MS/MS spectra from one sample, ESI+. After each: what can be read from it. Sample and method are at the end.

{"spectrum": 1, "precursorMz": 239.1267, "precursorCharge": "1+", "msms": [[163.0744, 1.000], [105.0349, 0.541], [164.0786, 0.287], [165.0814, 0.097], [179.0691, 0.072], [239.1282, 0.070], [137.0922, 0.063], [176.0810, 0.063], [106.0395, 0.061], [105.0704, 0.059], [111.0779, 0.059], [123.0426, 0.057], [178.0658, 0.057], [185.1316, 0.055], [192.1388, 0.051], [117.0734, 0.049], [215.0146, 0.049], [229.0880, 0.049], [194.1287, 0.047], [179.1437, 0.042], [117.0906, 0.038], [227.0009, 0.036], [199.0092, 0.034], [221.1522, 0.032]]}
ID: Ion C13H19O4+, likely [M+H]+ of C13H18O4; structure open. It comes off at 4.0 min.
Chance of each structure for C13H18O4 [M+H]+: 1-(2-hydroxypropoxy)propan-2-yl benzoate, CC(O)COCC(C)OC(=O)c1ccccc1: 0.19 | 1-(1-hydroxypropan-2-yloxy)propan-2-yl benzoate, CC(CO)OCC(C)OC(=O)c1ccccc1: 0.09 | 2-(2-hydroxypropoxy)propyl benzoate, CC(O)COC(C)COC(=O)c1ccccc1: 0.08 | 3-(3-hydroxypropoxy)propyl benzoate, O=C(OCCCOCCCO)c1ccccc1: 0.06 | 2-(1-hydroxypropan-2-yloxy)propyl benzoate, CC(CO)OC(C)COC(=O)c1ccccc1: 0.04 | none of these: 0.54

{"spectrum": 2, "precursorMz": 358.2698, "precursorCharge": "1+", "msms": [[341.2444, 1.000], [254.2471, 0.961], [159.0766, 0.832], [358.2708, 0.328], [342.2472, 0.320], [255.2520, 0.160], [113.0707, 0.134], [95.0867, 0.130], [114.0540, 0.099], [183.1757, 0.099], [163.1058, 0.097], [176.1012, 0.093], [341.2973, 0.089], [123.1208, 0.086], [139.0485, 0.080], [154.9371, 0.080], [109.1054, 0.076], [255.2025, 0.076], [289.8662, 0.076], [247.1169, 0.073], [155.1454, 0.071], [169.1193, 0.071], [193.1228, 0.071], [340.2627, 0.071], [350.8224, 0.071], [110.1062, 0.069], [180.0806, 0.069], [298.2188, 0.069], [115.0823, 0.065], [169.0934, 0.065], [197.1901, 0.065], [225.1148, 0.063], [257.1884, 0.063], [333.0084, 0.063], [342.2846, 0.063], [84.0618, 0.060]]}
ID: Ion C18H36N3O4+, likely [M+H]+ of C18H35N3O4; structure open. It comes off at 4.9 min.
Chance of each structure for C18H35N3O4 [M+H]+: Citrulline-C12:0, CCCCCCCCCCCC(=O)NC(CCCNC(N)=O)C(=O)O (in silico): 0.11 | none of these: 0.89

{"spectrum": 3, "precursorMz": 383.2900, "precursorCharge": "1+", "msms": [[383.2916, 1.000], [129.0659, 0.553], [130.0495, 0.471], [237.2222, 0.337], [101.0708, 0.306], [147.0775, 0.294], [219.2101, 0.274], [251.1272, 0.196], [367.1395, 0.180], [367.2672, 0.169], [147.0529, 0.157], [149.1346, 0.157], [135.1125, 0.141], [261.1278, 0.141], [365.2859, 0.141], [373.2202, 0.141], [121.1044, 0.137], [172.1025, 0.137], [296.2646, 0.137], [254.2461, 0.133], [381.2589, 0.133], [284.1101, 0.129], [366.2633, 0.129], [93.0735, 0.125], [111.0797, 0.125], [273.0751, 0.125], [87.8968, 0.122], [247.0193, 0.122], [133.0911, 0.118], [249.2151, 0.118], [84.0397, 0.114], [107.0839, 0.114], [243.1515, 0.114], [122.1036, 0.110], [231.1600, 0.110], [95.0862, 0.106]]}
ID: Ion formula C21H39N2O4+; adduct and structure open. It comes off at 5.9 min.
Chance of each structure for C21H40N2O5 [M+H-H2O]+: 3-hydroxyhexadecanoyl glutamine, CCCCCCCCCCCCCC(O)CC(=O)NC(CCC(N)=O)C(=O)O (in silico): 0.10 | none of these: 0.90

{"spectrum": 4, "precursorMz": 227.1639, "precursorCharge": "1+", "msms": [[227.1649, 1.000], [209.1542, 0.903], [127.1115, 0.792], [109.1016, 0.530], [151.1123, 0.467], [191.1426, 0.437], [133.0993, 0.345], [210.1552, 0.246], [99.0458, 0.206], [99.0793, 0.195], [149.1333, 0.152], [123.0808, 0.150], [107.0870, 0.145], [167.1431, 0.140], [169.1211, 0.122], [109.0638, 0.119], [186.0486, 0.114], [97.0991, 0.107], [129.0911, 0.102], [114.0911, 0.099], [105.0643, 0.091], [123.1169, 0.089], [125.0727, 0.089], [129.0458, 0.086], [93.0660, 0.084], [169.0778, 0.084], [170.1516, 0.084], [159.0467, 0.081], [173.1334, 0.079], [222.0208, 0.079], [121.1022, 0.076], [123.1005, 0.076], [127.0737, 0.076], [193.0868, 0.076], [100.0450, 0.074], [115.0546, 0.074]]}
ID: Ion formula C13H23O3+; adduct and structure open. It comes off at 2.9 min.

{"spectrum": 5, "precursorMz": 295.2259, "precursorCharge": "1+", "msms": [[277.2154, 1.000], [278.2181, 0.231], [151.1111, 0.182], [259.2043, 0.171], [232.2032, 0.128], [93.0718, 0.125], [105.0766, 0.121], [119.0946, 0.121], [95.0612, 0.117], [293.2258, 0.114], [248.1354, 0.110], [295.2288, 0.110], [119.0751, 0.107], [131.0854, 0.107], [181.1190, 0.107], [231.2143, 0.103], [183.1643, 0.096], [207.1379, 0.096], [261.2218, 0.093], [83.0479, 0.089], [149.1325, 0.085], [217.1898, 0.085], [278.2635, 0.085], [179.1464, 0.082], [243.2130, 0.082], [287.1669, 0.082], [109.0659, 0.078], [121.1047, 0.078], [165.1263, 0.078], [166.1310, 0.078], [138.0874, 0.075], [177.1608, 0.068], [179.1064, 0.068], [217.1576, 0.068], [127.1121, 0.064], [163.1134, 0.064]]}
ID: Ion formula C18H31O3+; adduct and structure open. It comes off at 6.1 min.
Chance of each structure for C18H30O3 [M+H]+: 8-(5-hexylfuran-2-yl)octanoic acid, CCCCCCc1ccc(CCCCCCCC(=O)O)o1: 0.07 | OPC-8, CCC=CCC1C(=O)CCC1CCCCCCCC(=O)O: 0.05 | none of these: 0.88

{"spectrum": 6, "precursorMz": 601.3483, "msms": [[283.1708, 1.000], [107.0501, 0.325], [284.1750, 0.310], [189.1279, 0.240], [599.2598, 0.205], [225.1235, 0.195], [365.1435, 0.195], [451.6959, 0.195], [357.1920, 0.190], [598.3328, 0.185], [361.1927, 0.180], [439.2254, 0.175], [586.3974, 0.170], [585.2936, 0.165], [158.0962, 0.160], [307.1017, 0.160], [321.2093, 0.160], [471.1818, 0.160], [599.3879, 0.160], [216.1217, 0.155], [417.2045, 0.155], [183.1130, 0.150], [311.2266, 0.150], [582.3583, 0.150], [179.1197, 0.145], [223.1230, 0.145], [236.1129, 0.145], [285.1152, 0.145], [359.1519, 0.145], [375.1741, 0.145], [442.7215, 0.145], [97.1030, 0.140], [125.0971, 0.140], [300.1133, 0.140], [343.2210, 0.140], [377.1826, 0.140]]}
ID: Unknown. It comes off at 4.3 min.

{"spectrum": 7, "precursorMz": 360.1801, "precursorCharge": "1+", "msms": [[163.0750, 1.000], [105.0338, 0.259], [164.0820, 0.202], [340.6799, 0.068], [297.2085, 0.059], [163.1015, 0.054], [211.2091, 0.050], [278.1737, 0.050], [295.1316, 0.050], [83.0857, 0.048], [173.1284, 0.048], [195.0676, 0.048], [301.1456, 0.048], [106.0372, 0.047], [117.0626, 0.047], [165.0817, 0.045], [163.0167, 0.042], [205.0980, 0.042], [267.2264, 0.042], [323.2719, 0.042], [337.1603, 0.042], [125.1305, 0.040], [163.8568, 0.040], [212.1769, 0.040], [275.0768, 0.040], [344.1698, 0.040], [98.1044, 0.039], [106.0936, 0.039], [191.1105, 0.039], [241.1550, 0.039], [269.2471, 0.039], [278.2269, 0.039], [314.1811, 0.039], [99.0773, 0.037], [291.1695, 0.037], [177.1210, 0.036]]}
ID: Ion formula C20H26NO5+; adduct and structure open. It comes off at 5.9 min.

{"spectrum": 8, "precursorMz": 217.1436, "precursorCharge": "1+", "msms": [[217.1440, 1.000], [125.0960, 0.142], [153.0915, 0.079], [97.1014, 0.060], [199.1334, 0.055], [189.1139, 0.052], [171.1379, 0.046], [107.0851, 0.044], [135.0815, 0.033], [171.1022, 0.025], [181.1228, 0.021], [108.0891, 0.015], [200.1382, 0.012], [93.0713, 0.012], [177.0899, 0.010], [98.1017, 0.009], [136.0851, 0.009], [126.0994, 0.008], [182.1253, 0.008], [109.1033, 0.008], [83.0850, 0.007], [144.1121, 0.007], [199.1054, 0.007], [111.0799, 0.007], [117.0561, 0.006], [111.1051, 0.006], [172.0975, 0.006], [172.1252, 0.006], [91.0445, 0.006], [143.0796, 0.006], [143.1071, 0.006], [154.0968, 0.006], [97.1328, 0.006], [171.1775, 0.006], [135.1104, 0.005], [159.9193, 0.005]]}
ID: Ion formula C11H21O4+; adduct and structure open. It comes off at 4.3 min.

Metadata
Organism or sample type: Homo sapiens
Acquired on: maXis
Preparation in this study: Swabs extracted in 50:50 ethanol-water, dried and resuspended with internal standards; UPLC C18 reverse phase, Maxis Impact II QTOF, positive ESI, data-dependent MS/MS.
Sample: method: reverse phase C18, positive ESI, Maxis Impact II; time: Week 9; material: skin swab, armpit; clinical group: healthy
Title: Lululemon clothes study
